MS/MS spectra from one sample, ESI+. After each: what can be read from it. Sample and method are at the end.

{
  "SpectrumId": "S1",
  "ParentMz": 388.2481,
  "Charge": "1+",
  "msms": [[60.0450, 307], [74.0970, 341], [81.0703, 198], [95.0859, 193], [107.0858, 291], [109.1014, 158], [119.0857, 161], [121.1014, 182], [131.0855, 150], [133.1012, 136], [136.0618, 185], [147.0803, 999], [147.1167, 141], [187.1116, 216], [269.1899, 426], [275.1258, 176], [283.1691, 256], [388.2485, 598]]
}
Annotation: Ion formula C23H34NO4+; adduct and structure open. Estimated probability 0.97. Elutes at 6.3 min.
Fragment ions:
- 388.2485 = precursor
- 283.1691 = C19H23O2+
- 269.1899 = C19H25O+
- 187.1116 = C13H15O+
- 147.0803 = C10H11O+
- 119.0857 = C9H11+
- 109.1014 = C8H13+
- 107.0858 = C8H11+
- 95.0859 = C7H11+
- 81.0703 = C6H9+

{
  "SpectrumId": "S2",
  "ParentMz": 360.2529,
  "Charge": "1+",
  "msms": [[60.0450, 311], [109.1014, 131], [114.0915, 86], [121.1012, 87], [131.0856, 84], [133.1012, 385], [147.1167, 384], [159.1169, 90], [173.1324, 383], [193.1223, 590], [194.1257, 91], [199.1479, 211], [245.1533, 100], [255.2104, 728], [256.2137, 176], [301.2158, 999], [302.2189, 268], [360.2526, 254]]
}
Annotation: C22H34NO3+; most likely C22H33NO3 as [M+H]+. No structure assigned. Likely class: Prenol lipids. Estimated probability 0.97. Elutes at 6.3 min.
Fragment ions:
- 360.2526 = precursor
- 301.2158 = C20H29O2+
- 255.2104 = C19H27+
- 245.1533 = C16H21O2+
- 199.1479 = C15H19+
- 193.1223 = C12H17O2+
- 114.0915 = C6H12NO+
- 109.1014 = C8H13+
- 60.0450 = C2H6NO+

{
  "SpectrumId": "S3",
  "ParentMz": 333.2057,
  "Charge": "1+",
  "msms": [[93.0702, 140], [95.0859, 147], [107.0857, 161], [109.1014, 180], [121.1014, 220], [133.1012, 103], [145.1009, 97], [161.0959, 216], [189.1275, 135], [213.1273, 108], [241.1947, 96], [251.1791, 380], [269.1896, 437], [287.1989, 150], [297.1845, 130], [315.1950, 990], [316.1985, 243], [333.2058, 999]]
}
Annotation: Ion formula C20H29O4+; adduct and structure open. Estimated probability 1.00. Elutes at 6.1 min.
Fragment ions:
- 333.2058 = precursor
- 315.1950 = C20H27O3+
- 297.1845 = C20H25O2+
- 269.1896 = C19H25O+
- 251.1791 = C19H23+
- 241.1947 = C18H25+
- 213.1273 = C15H17O+
- 189.1275 = C13H17O+
- 161.0959 = C11H13O+
- 109.1014 = C8H13+
- 107.0857 = C8H11+
- 95.0859 = C7H11+
- 93.0702 = C7H9+

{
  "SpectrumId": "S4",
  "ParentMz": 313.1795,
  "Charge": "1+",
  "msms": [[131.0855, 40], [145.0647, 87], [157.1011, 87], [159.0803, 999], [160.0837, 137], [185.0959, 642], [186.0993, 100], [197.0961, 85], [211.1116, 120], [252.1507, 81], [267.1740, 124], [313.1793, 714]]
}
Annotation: Ion formula C20H25O3+; adduct and structure open. Likely class: Prenol lipids. Estimated probability 1.00. Elutes at 6.0 min.
Fragment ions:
- 313.1793 = precursor
- 267.1740 = C19H23O+
- 211.1116 = C15H15O+
- 197.0961 = C14H13O+
- 185.0959 = C13H13O+
- 159.0803 = C11H11O+
- 145.0647 = C10H9O+

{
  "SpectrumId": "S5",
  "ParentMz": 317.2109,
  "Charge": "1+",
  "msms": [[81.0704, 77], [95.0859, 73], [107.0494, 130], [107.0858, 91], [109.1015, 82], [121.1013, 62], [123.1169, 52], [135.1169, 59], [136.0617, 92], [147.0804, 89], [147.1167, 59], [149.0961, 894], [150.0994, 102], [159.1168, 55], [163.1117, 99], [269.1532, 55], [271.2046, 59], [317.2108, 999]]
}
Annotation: Ion formula C20H29O3+; adduct and structure open. Estimated probability 1.00. Elutes at 6.1 min.
Fragment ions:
- 317.2108 = precursor
- 269.1532 = C18H21O2+
- 163.1117 = C11H15O+
- 149.0961 = C10H13O+
- 147.0804 = C10H11O+
- 109.1015 = C8H13+
- 107.0858 = C8H11+
- 107.0494 = C7H7O+
- 95.0859 = C7H11+
- 81.0704 = C6H9+

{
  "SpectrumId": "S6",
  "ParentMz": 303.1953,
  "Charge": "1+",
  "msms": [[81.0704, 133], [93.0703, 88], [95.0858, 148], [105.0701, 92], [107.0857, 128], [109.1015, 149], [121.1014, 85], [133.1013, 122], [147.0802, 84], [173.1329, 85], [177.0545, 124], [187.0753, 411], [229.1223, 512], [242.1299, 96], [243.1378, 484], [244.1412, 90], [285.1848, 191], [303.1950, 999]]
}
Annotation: Ion formula C19H27O3+; adduct and structure open. Estimated probability 1.00. Elutes at 5.8 min.
Fragment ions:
- 303.1950 = precursor
- 285.1848 = C19H25O2+
- 243.1378 = C16H19O2+
- 242.1299 = C16H18O2+•
- 229.1223 = C15H17O2+
- 187.0753 = C12H11O2+
- 177.0545 = C10H9O3+
- 147.0802 = C10H11O+
- 109.1015 = C8H13+
- 107.0857 = C8H11+
- 105.0701 = C8H9+
- 95.0858 = C7H11+
- 93.0703 = C7H9+
- 81.0704 = C6H9+

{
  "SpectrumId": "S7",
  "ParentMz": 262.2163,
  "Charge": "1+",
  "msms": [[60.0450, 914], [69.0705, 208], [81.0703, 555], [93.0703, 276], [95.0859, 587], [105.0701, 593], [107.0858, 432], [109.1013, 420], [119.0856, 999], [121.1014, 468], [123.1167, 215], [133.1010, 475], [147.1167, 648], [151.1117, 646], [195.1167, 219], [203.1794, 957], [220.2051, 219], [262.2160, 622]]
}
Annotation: Ion formula C17H28NO+; adduct and structure open. Estimated probability 0.99. Elutes at 5.9 min.
Fragment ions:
- 262.2160 = precursor
- 203.1794 = C15H23+
- 151.1117 = C10H15O+
- 119.0856 = C9H11+
- 109.1013 = C8H13+
- 107.0858 = C8H11+
- 105.0701 = C8H9+
- 95.0859 = C7H11+
- 93.0703 = C7H9+
- 81.0703 = C6H9+
- 69.0705 = C5H9+
- 60.0450 = C2H6NO+

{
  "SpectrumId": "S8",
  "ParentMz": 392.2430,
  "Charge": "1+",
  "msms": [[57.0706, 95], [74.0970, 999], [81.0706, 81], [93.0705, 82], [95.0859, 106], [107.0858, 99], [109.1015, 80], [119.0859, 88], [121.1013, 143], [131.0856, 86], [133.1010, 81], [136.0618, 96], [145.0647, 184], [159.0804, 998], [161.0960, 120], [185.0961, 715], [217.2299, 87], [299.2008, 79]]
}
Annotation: Ion formula C22H34NO5+; adduct and structure open. Estimated probability 0.98. Elutes at 6.1 min.
Fragment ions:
- 299.2008 = C20H27O2+
- 185.0961 = C13H13O+
- 161.0960 = C11H13O+
- 159.0804 = C11H11O+
- 145.0647 = C10H9O+
- 119.0859 = C9H11+
- 109.1015 = C8H13+
- 107.0858 = C8H11+
- 95.0859 = C7H11+
- 93.0705 = C7H9+
- 81.0706 = C6H9+
- 74.0970 = C4H12N+
- 57.0706 = C4H9+

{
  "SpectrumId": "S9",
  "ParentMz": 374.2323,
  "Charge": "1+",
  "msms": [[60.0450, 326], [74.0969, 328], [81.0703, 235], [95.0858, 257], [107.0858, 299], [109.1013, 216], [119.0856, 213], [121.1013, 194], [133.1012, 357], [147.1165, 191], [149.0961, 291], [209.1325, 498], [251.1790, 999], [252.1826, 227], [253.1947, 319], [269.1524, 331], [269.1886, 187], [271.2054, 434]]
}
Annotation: Ion formula C22H32NO4+; adduct and structure open. Estimated probability 0.91. Elutes at 6.0 min.
Fragment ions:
- 271.2054 = C19H27O+
- 253.1947 = C19H25+
- 251.1790 = C19H23+
- 209.1325 = C16H17+
- 149.0961 = C10H13O+
- 119.0856 = C9H11+
- 109.1013 = C8H13+
- 107.0858 = C8H11+
- 95.0858 = C7H11+
- 81.0703 = C6H9+
- 74.0969 = C4H12N+
- 60.0450 = C2H6NO+

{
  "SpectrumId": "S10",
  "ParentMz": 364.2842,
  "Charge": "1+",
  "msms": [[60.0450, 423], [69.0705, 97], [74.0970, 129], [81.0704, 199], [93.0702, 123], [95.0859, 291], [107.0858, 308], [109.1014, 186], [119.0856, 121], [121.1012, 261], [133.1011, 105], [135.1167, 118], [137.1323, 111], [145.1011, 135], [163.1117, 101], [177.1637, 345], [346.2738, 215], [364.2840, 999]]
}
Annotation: Ion formula C22H38NO3+; adduct and structure open. Estimated probability 0.98. Elutes at 5.9 min.
Fragment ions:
- 364.2840 = precursor
- 346.2738 = C22H36NO2+
- 177.1637 = C13H21+
- 163.1117 = C11H15O+
- 137.1323 = C10H17+
- 119.0856 = C9H11+
- 109.1014 = C8H13+
- 107.0858 = C8H11+
- 95.0859 = C7H11+
- 93.0702 = C7H9+
- 81.0704 = C6H9+
- 74.0970 = C4H12N+
- 69.0705 = C5H9+
- 60.0450 = C2H6NO+

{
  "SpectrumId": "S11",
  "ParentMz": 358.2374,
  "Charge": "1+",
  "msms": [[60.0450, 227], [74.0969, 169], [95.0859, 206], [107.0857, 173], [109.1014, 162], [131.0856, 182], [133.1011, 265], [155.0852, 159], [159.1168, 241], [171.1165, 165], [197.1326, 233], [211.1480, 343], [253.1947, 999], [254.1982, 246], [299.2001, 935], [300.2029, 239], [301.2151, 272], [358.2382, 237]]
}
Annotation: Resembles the [M+CH3CN+H]+ spectrum of a known compound (C=CC1(C)C=C2C(O)CC3C(C)(C(=O)O)CCCC3(C)C2CC1, m/z 360.2533); the precursor differs by -H2. (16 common, 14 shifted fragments) Formula C20H28O3, [M+CH3CN+H]+. The link is tentative. Elutes at 6.2 min.
Fragment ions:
- 358.2382 = precursor
- 299.2001 = C20H27O2+
- 253.1947 = C19H25+
- 211.1480 = C16H19+
- 197.1326 = C15H17+
- 155.0852 = C12H11+
- 109.1014 = C8H13+
- 107.0857 = C8H11+
- 95.0859 = C7H11+

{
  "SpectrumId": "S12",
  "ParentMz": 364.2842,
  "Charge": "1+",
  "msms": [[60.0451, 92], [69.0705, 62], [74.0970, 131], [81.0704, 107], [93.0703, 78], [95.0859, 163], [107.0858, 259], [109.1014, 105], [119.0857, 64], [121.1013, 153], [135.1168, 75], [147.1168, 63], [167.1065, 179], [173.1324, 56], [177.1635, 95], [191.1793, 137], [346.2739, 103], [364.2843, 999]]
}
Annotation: Ion formula C22H38NO3+; adduct and structure open. Estimated probability 1.00. Elutes at 6.3 min.
Fragment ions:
- 364.2843 = precursor
- 346.2739 = C22H36NO2+
- 191.1793 = C14H23+
- 177.1635 = C13H21+
- 167.1065 = C10H15O2+
- 119.0857 = C9H11+
- 109.1014 = C8H13+
- 107.0858 = C8H11+
- 95.0859 = C7H11+
- 93.0703 = C7H9+
- 81.0704 = C6H9+
- 74.0970 = C4H12N+
- 69.0705 = C5H9+
- 60.0451 = C2H6NO+

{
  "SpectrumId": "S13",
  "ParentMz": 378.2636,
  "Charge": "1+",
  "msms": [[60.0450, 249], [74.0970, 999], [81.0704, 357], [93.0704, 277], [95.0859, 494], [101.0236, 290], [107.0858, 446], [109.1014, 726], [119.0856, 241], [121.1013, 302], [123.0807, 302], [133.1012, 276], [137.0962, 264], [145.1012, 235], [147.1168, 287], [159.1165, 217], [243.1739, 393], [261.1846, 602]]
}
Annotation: Ion formula C22H36NO4+; adduct and structure open. Estimated probability 1.00. Elutes at 5.8 min.
Fragment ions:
- 261.1846 = C17H25O2+
- 243.1739 = C17H23O+
- 137.0962 = C9H13O+
- 123.0807 = C8H11O+
- 119.0856 = C9H11+
- 109.1014 = C8H13+
- 107.0858 = C8H11+
- 101.0236 = C4H5O3+
- 95.0859 = C7H11+
- 93.0704 = C7H9+
- 81.0704 = C6H9+
- 74.0970 = C4H12N+
- 60.0450 = C2H6NO+

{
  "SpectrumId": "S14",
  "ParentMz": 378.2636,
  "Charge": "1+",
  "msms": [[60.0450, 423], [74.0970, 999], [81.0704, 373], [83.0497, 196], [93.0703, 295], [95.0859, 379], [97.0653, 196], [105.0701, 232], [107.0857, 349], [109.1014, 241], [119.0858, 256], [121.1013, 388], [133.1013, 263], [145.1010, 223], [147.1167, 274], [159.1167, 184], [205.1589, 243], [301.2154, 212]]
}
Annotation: Ion formula C22H36NO4+; adduct and structure open. Estimated probability 1.00. Elutes at 5.9 min.
Fragment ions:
- 205.1589 = C14H21O+
- 119.0858 = C9H11+
- 109.1014 = C8H13+
- 107.0857 = C8H11+
- 105.0701 = C8H9+
- 97.0653 = C6H9O+
- 95.0859 = C7H11+
- 93.0703 = C7H9+
- 83.0497 = C5H7O+
- 81.0704 = C6H9+
- 74.0970 = C4H12N+
- 60.0450 = C2H6NO+

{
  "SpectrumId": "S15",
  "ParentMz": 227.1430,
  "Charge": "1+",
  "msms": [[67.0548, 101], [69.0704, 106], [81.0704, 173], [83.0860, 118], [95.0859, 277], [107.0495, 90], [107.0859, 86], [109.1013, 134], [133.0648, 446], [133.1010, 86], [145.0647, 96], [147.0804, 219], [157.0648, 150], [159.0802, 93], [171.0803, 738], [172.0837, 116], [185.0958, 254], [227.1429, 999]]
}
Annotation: Ion formula C16H19O+; adduct and structure open. Estimated probability 1.00. Elutes at 6.0 min.
Fragment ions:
- 227.1429 = precursor
- 185.0958 = C13H13O+
- 171.0803 = C12H11O+
- 159.0802 = C11H11O+
- 157.0648 = C11H9O+
- 147.0804 = C10H11O+
- 145.0647 = C10H9O+
- 133.0648 = C9H9O+
- 109.1013 = C8H13+
- 107.0859 = C8H11+
- 107.0495 = C7H7O+
- 95.0859 = C7H11+
- 83.0860 = C6H11+
- 81.0704 = C6H9+
- 69.0704 = C5H9+
- 67.0548 = C5H7+

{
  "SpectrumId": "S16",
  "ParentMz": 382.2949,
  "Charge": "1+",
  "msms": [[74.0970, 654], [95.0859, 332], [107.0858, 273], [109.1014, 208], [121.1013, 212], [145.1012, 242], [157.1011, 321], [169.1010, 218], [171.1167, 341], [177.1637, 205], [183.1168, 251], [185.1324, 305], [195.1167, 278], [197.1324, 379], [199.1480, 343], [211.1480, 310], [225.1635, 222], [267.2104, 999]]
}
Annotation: Best ion formula, uncertain: C22H40NO4+. Estimated probability 0.87. Elutes at 5.9 min.
Fragment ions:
- 267.2104 = C20H27+
- 199.1480 = C15H19+
- 197.1324 = C15H17+
- 195.1167 = C15H15+
- 185.1324 = C14H17+
- 183.1168 = C14H15+
- 177.1637 = C13H21+
- 169.1010 = C13H13+
- 109.1014 = C8H13+
- 107.0858 = C8H11+
- 95.0859 = C7H11+
- 74.0970 = C4H12N+

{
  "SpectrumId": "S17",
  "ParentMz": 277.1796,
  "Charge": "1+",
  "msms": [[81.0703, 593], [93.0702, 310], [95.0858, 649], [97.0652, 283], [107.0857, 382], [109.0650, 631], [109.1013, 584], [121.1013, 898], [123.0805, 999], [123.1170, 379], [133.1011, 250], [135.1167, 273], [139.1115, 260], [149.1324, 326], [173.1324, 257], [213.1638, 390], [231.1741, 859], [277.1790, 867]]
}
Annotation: Ion formula C17H25O3+; adduct and structure open. Estimated probability 1.00. Elutes at 6.0 min.
Fragment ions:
- 277.1790 = precursor
- 231.1741 = C16H23O+
- 213.1638 = C16H21+
- 149.1324 = C11H17+
- 139.1115 = C9H15O+
- 123.0805 = C8H11O+
- 109.1013 = C8H13+
- 109.0650 = C7H9O+
- 107.0857 = C8H11+
- 97.0652 = C6H9O+
- 95.0858 = C7H11+
- 93.0702 = C7H9+
- 81.0703 = C6H9+
Ranked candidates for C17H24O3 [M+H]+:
- 13-Keto-8(14)-Podocarpen-18-oic acid, CC1(C(=O)O)CCCC2(C)C3CCC(=O)C=C3CCC12, p=0.25
- not listed, p=0.75

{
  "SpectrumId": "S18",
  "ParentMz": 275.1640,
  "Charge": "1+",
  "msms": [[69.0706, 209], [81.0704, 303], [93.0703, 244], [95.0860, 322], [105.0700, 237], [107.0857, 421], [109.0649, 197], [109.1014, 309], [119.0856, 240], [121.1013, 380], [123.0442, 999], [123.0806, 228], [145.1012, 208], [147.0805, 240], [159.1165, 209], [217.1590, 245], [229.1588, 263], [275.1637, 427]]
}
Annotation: Ion formula C17H23O3+; adduct and structure open. Estimated probability 1.00. Elutes at 6.1 min.
Fragment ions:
- 275.1637 = precursor
- 229.1588 = C16H21O+
- 217.1590 = C15H21O+
- 147.0805 = C10H11O+
- 123.0806 = C8H11O+
- 123.0442 = C7H7O2+
- 119.0856 = C9H11+
- 109.1014 = C8H13+
- 109.0649 = C7H9O+
- 107.0857 = C8H11+
- 105.0700 = C8H9+
- 95.0860 = C7H11+
- 93.0703 = C7H9+
- 81.0704 = C6H9+
- 69.0706 = C5H9+

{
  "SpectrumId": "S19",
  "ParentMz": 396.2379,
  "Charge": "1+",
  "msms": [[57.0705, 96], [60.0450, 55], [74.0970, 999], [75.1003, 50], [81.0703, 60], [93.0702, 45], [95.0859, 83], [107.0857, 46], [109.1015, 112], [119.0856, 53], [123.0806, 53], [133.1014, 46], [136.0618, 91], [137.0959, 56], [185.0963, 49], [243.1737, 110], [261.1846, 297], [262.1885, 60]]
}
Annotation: Ion formula C21H34NO6+; adduct and structure open. Estimated probability 0.91. Elutes at 5.8 min.
Fragment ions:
- 261.1846 = C17H25O2+
- 243.1737 = C17H23O+
- 185.0963 = C13H13O+
- 137.0959 = C9H13O+
- 123.0806 = C8H11O+
- 119.0856 = C9H11+
- 109.1015 = C8H13+
- 107.0857 = C8H11+
- 95.0859 = C7H11+
- 93.0702 = C7H9+
- 81.0703 = C6H9+
- 57.0705 = C4H9+

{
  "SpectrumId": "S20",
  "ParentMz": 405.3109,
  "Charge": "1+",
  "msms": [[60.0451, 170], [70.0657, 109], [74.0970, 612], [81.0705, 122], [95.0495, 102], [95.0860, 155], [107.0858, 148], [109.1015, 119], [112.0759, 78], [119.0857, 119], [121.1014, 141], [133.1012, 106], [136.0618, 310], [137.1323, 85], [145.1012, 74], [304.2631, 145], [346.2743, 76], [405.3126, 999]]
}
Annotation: Ion formula C24H41N2O3+; adduct and structure open. Another ion of the same compound would help confirm this. Estimated probability 0.96. Elutes at 5.9 min.
Fragment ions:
- 405.3126 = precursor
- 346.2743 = C22H36NO2+
- 304.2631 = C20H34NO+
- 137.1323 = C10H17+
- 119.0857 = C9H11+
- 112.0759 = C6H10NO+
- 109.1015 = C8H13+
- 107.0858 = C8H11+
- 95.0860 = C7H11+
- 95.0495 = C6H7O+
- 81.0705 = C6H9+
- 74.0970 = C4H12N+
- 70.0657 = C4H8N+
- 60.0451 = C2H6NO+

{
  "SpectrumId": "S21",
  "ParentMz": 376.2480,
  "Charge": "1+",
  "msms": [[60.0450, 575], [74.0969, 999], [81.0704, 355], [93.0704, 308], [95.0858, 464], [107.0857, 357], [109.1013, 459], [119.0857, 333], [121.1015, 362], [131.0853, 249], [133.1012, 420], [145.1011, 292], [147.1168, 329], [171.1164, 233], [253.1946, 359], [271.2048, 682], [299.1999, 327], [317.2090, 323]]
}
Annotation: Ion formula C22H34NO4+; adduct and structure open. Estimated probability 0.99. Elutes at 6.1 min.
Fragment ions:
- 253.1946 = C19H25+
- 119.0857 = C9H11+
- 109.1013 = C8H13+
- 107.0857 = C8H11+
- 95.0858 = C7H11+
- 93.0704 = C7H9+
- 81.0704 = C6H9+
- 74.0969 = C4H12N+
- 60.0450 = C2H6NO+

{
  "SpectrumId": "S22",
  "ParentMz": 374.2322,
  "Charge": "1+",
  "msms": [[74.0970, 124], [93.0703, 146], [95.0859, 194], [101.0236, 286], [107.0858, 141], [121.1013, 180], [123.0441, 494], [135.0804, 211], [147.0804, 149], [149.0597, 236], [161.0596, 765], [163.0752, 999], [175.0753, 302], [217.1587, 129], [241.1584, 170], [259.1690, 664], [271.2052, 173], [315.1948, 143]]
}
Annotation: Best ion formula, uncertain: C22H32NO4+. Estimated probability 0.65. Elutes at 6.3 min.
Fragment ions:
- 271.2052 = C19H27O+
- 259.1690 = C17H23O2+
- 241.1584 = C17H21O+
- 217.1587 = C15H21O+
- 175.0753 = C11H11O2+
- 163.0752 = C10H11O2+
- 161.0596 = C10H9O2+
- 149.0597 = C9H9O2+
- 147.0804 = C10H11O+
- 135.0804 = C9H11O+
- 123.0441 = C7H7O2+
- 107.0858 = C8H11+
- 101.0236 = C4H5O3+
- 95.0859 = C7H11+
- 93.0703 = C7H9+
- 74.0970 = C4H12N+

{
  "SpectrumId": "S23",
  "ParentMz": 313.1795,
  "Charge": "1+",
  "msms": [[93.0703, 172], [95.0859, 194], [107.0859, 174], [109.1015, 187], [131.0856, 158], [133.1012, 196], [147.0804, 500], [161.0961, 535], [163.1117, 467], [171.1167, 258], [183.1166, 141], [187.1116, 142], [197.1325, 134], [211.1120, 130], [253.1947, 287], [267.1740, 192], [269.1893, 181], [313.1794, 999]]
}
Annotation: Ion formula C20H25O3+; adduct and structure open. Estimated probability 1.00. Elutes at 6.2 min.
Fragment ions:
- 313.1794 = precursor
- 267.1740 = C19H23O+
- 211.1120 = C15H15O+
- 197.1325 = C15H17+
- 187.1116 = C13H15O+
- 183.1166 = C14H15+
- 163.1117 = C11H15O+
- 161.0961 = C11H13O+
- 147.0804 = C10H11O+
- 109.1015 = C8H13+
- 107.0859 = C8H11+
- 95.0859 = C7H11+
- 93.0703 = C7H9+

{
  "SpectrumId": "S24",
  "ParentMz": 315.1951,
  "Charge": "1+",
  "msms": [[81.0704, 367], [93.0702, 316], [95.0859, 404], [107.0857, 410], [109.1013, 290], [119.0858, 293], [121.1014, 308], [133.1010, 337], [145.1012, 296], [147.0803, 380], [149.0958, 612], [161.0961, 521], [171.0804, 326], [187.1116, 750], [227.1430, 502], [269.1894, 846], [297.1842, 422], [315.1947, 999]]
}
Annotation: Ion formula C20H27O3+; adduct and structure open. Estimated probability 1.00. Elutes at 5.9 min.
Fragment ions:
- 315.1947 = precursor
- 269.1894 = C19H25O+
- 227.1430 = C16H19O+
- 187.1116 = C13H15O+
- 171.0804 = C12H11O+
- 161.0961 = C11H13O+
- 149.0958 = C10H13O+
- 147.0803 = C10H11O+
- 119.0858 = C9H11+
- 109.1013 = C8H13+
- 107.0857 = C8H11+
- 95.0859 = C7H11+
- 93.0702 = C7H9+
- 81.0704 = C6H9+
Ranked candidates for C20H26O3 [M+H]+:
- 12-Oxograndiflorenic acid, C=C1CC23CCC4C(C)(C(=O)O)CCCC4(C)C2=CC(=O)C1C3, p=0.04
- CC(C)c1ccc2c(c1)C(=O)CC1C(C)(C(=O)O)CCCC21C, p=0.04
- C=CC1(C)C=C2CCC3C(C)(C(=O)O)CCCC3(C)C2=CC1=O (in silico), p=0.04
- not listed, p=0.88

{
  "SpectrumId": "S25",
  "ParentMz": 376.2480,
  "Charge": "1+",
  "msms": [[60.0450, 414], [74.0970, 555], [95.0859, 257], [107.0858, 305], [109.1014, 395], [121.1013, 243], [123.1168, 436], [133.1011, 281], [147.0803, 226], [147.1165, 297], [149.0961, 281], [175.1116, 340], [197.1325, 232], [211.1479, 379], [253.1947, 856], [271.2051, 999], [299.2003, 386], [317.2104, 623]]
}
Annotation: Ion formula C22H34NO4+; adduct and structure open. Likely class: Prenol lipids. Estimated probability 0.99. Elutes at 6.2 min.
Fragment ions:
- 299.2003 = C20H27O2+
- 271.2051 = C19H27O+
- 253.1947 = C19H25+
- 211.1479 = C16H19+
- 197.1325 = C15H17+
- 175.1116 = C12H15O+
- 149.0961 = C10H13O+
- 147.0803 = C10H11O+
- 109.1014 = C8H13+
- 107.0858 = C8H11+
- 95.0859 = C7H11+
- 74.0970 = C4H12N+
- 60.0450 = C2H6NO+

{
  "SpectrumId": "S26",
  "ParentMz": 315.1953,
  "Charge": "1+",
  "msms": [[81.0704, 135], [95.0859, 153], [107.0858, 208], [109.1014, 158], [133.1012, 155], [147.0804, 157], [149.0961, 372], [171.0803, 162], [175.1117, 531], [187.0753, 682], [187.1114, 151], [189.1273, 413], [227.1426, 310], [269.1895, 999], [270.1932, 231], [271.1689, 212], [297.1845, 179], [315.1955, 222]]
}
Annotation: Ion formula C20H27O3+; adduct and structure open. Estimated probability 1.00. Elutes at 6.3 min.
Fragment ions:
- 315.1955 = precursor
- 297.1845 = C20H25O2+
- 271.1689 = C18H23O2+
- 269.1895 = C19H25O+
- 227.1426 = C16H19O+
- 189.1273 = C13H17O+
- 187.1114 = C13H15O+
- 187.0753 = C12H11O2+
- 175.1117 = C12H15O+
- 171.0803 = C12H11O+
- 149.0961 = C10H13O+
- 147.0804 = C10H11O+
- 109.1014 = C8H13+
- 107.0858 = C8H11+
- 95.0859 = C7H11+
- 81.0704 = C6H9+

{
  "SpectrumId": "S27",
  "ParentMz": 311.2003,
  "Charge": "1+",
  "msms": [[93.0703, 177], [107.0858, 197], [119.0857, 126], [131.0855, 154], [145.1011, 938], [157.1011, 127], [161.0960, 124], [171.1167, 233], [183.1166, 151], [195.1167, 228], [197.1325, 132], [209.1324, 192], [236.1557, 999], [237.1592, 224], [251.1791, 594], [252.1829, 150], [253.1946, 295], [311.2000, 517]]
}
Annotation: Ion formula C21H27O2+; adduct and structure open. Estimated probability 1.00. Elutes at 6.2 min.
Fragment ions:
- 311.2000 = precursor
- 253.1946 = C19H25+
- 251.1791 = C19H23+
- 236.1557 = C18H20+•
- 209.1324 = C16H17+
- 197.1325 = C15H17+
- 195.1167 = C15H15+
- 183.1166 = C14H15+
- 161.0960 = C11H13O+
- 119.0857 = C9H11+
- 107.0858 = C8H11+
- 93.0703 = C7H9+
Ranked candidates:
- Methyl 7,15-dihydroxydehydroabietate, COC(=O)C1(C)CCCC2(C)c3ccc(C(C)(C)O)cc3C(O)CC12 as [M+H-2H2O]+, p=0.14
- COC(=O)C1(C)CCCC2(C)C1=CC(O)c1cc(C(C)C)ccc12 as [M+H-H2O]+, p=0.14
- not listed, p=0.72

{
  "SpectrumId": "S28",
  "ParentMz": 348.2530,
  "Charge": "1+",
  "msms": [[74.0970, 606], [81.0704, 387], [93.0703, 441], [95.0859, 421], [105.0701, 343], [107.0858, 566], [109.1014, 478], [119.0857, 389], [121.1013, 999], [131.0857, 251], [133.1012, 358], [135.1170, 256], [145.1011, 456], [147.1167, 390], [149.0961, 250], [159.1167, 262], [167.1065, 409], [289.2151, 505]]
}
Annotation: Ion formula C21H34NO3+; adduct and structure open. Estimated probability 1.00. Elutes at 6.2 min.
Fragment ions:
- 167.1065 = C10H15O2+
- 149.0961 = C10H13O+
- 119.0857 = C9H11+
- 109.1014 = C8H13+
- 107.0858 = C8H11+
- 105.0701 = C8H9+
- 95.0859 = C7H11+
- 93.0703 = C7H9+
- 81.0704 = C6H9+

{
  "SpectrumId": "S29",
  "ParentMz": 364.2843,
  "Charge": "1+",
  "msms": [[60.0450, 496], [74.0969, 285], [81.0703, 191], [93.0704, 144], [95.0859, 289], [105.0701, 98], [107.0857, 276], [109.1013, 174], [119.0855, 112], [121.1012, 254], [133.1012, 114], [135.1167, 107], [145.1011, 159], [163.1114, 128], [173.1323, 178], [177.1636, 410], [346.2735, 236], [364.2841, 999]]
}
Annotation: Ion formula C22H38NO3+; adduct and structure open. Estimated probability 1.00. Elutes at 6.0 min.
Fragment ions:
- 364.2841 = precursor
- 346.2735 = C22H36NO2+
- 177.1636 = C13H21+
- 163.1114 = C11H15O+
- 119.0855 = C9H11+
- 109.1013 = C8H13+
- 107.0857 = C8H11+
- 105.0701 = C8H9+
- 95.0859 = C7H11+
- 93.0704 = C7H9+
- 81.0703 = C6H9+
- 74.0969 = C4H12N+
- 60.0450 = C2H6NO+

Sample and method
Source given for the study: environmental samples
Acquired on: Q Exactive HF
Preparation in this study: Soil extracts analysed by LC-MS/MS on a Q Exactive HF in positive mode.
Sample metadata: method: positive mode LC-MS/MS, Q Exactive HF; setting: forest; material: forest soil
Data set: Tuebingen Forest Soil Meta-Metabolome
Repository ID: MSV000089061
